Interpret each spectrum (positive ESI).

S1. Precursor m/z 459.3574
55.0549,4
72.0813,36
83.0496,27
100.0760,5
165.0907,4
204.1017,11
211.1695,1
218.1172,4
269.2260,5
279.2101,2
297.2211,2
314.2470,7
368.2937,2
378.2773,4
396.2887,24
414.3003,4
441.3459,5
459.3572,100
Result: Fragments: 396.2887 C26H38NO2+, 204.1017 C12H14NO2+, 83.0496 C5H7O+, 72.0813 C4H10N+. C28H47N2O3+; most likely C28H46N2O3 as [M+H]+. No structure assigned. Class: Steroids and steroid derivatives. Observed at 316 s.

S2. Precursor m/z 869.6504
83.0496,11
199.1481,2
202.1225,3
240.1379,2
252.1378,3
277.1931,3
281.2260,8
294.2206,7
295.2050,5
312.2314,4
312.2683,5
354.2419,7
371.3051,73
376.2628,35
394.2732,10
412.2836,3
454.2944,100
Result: No annotation. Observed at 319 s.

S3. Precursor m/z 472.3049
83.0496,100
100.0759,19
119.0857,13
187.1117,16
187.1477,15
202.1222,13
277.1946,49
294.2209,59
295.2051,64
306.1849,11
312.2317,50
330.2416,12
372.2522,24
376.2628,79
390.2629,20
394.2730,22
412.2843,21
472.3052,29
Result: Main product ions: 376.2628 C26H34NO+, 295.2051 C21H27O+, 83.0496 C5H7O+. The ion is C28H42NO5+. Observed at 316 s.

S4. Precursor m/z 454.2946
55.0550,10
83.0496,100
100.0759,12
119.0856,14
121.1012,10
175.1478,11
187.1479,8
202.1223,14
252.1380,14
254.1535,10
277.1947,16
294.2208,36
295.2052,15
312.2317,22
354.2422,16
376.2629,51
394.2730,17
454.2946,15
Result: Peaks explained: 376.2629 C26H34NO+, 83.0496 C5H7O+. The ion is C28H40NO4+. Observed at 319 s.

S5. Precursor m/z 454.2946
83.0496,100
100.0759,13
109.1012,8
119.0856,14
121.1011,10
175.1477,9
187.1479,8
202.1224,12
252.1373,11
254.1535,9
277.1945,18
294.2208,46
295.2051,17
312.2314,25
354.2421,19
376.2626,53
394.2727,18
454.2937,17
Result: Main product ions: 376.2626 C26H34NO+, 294.2208 C21H28N+, 83.0496 C5H7O+. The ion is C28H40NO4+. Observed at 316 s.

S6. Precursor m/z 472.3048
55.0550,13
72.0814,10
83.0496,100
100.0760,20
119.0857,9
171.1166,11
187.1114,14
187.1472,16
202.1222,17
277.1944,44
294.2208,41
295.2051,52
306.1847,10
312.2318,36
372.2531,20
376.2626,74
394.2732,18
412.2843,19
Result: The ion is C28H42NO5+. Observed at 317 s.

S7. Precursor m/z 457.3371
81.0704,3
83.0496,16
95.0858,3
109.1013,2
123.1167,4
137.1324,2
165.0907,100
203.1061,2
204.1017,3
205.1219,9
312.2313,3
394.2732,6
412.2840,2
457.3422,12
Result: Not annotated. Observed at 318 s.

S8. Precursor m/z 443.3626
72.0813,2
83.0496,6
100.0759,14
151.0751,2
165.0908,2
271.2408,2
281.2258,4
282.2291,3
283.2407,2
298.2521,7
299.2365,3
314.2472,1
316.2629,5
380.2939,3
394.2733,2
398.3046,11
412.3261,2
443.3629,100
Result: Assigned ions: 398.3046 C26H40NO2+, 316.2629 C21H34NO+, 298.2521 C21H32N+, 281.2258 C21H29+, 100.0759 C5H10NO+, 83.0496 C5H7O+. C28H47N2O2+; most likely C28H46N2O2 as [M+H]+. No structure assigned. Class: Steroids and steroid derivatives. Observed at 317 s.
Chance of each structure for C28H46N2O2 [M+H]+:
- CC(C)=CC(=O)NC1CCC2(C)C(CCC3C2CCC2(C)C3CCC2C(C)N(C)C)C1=O (in silico): 0.05
- CC(C)=CC(=O)NC1CCC2(C)C(=CCC3C2CCC2(C)C3CC(O)C2C(C)N(C)C)C1: 0.04
- CC(C)=CC(=O)NC1CC2CCC3C4=CCC(C(C)N(C)C)C4(C)CCC3C2(C)CC1O (in silico): 0.03
- none of these: 0.88

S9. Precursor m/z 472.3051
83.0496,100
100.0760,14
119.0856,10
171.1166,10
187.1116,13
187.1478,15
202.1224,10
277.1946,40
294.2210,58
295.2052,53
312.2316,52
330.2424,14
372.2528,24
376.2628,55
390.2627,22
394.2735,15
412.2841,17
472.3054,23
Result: Main product ions: 376.2628 C26H34NO+, 294.2210 C21H28N+, 83.0496 C5H7O+. The ion is C28H42NO5+. Observed at 318 s.

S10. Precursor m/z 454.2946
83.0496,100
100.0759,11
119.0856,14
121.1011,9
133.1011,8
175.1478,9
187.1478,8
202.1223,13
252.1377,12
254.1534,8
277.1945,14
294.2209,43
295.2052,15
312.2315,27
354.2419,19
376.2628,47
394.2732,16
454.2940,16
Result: Main product ions: 376.2628 C26H34NO+, 83.0496 C5H7O+. The ion is C28H40NO4+. Observed at 318 s.

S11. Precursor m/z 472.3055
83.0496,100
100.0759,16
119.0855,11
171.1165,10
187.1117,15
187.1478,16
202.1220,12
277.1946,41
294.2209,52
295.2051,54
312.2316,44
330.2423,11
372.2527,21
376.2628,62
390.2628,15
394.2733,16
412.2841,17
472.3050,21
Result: Main product ions: 376.2628 C26H34NO+, 295.2051 C21H27O+, 83.0496 C5H7O+. The ion is C28H42NO5+. Observed at 319 s.

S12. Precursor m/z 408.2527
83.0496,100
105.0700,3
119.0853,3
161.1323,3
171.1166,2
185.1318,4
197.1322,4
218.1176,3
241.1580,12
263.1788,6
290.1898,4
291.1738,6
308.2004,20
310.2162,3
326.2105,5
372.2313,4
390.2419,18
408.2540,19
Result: Assigned ions: 390.2419 C26H32NO2+, 308.2004 C21H26NO+, 291.1738 C21H23O+, 263.1788 C20H23+, 241.1580 C17H21O+, 83.0496 C5H7O+. The ion is C26H34NO3+. Observed at 318 s.

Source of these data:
Source: Sarcococca ruscifolia
Instrument: Orbitrap Fusion
Study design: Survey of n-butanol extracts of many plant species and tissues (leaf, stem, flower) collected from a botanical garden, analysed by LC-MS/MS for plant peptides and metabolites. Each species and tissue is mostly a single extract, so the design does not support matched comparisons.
Setting: botanical garden, adult live plants
Material: stem
Dataset: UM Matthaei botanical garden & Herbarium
